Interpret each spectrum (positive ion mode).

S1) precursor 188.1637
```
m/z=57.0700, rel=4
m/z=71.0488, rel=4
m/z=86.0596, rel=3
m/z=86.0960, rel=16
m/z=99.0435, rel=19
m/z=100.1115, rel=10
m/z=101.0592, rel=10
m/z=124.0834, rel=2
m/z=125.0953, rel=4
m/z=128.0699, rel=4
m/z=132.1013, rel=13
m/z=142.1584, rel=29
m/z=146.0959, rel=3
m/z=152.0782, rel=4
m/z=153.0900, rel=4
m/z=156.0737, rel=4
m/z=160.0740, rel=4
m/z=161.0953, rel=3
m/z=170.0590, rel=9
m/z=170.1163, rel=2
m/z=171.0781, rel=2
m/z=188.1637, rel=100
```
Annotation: Ion C10H22NO2+, likely [M+H]+ of C10H21NO2; structure open. Class: Carboxylic acids and derivatives. Observed at 209 s.
Peak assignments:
- 57.0700 C4H9+
- 71.0488 C4H7O+
- 86.0596 C4H8NO+
- 86.0960 C5H12N+
- 99.0435 C5H7O2+
- 100.1115 C6H14N+
- 101.0592 C5H9O2+
- 125.0953 C8H13O+
- 132.1013 C6H14NO2+
- 142.1584 C9H20N+
- 188.1637 C10H22NO2+ precursor
Possible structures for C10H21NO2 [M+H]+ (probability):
- 2-(dibutylamino)acetic acid, CCCCN(CCCC)CC(=O)O (0.10)
- not listed (0.90)

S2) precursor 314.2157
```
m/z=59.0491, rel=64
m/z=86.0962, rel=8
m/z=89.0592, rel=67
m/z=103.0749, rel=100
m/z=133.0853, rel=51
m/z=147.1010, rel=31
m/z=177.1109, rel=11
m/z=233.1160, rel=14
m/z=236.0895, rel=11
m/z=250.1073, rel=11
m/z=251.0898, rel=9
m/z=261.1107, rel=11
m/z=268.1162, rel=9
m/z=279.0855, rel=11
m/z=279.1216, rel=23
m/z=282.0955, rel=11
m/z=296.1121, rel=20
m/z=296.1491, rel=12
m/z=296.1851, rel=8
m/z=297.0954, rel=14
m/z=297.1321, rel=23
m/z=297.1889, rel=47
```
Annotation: Ion C13H32NO7+, likely [M+NH4]+ of C13H28O7; structure open. Observed at 211 s.
Peak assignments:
- 59.0491 C3H7O+
- 89.0592 C4H9O2+
- 103.0749 C5H11O2+
- 133.0853 C6H13O3+
- 147.1010 C7H15O3+
- 297.1889 C13H29O7+
Possible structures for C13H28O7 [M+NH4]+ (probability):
- hexaethylene glycol monomethyl ether, COCCOCCOCCOCCOCCOCCO (0.46)
- not listed (0.54)

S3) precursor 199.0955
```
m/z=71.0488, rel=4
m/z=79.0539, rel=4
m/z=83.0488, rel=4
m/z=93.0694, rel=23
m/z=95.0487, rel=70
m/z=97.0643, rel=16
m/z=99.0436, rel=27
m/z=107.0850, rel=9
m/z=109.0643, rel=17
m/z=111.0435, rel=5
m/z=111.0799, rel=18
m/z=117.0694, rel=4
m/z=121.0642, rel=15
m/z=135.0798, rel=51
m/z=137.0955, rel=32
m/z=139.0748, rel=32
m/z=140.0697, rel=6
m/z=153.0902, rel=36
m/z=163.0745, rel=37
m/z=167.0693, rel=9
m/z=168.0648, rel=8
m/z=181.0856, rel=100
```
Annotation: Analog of Loliolide (CC1(C)CC(O)CC2(C)OC(=O)C=C12); mass difference +1.9793, +O -CH2. Likely C10H14O4, observed as [M+H]+. The scaffold is a hypothesis. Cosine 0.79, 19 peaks. Observed at 212 s.
Peak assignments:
- 79.0539 C6H7+
- 83.0488 C5H7O+
- 93.0694 C7H9+
- 95.0487 C6H7O+
- 97.0643 C6H9O+
- 99.0436 C5H7O2+
- 107.0850 C8H11+
- 109.0643 C7H9O+
- 111.0435 C6H7O2+
- 111.0799 C7H11O+
- 121.0642 C8H9O+
- 135.0798 C9H11O+
- 137.0955 C9H13O+
- 139.0748 C8H11O2+
- 153.0902 C9H13O2+
- 163.0745 C10H11O2+
- 181.0856 C10H13O3+

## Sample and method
Source given for the study: environmental samples
Method: laboratory 30
Extract: PPL solid-phase extraction
Material: algae extract 45% in marine DOM
Project: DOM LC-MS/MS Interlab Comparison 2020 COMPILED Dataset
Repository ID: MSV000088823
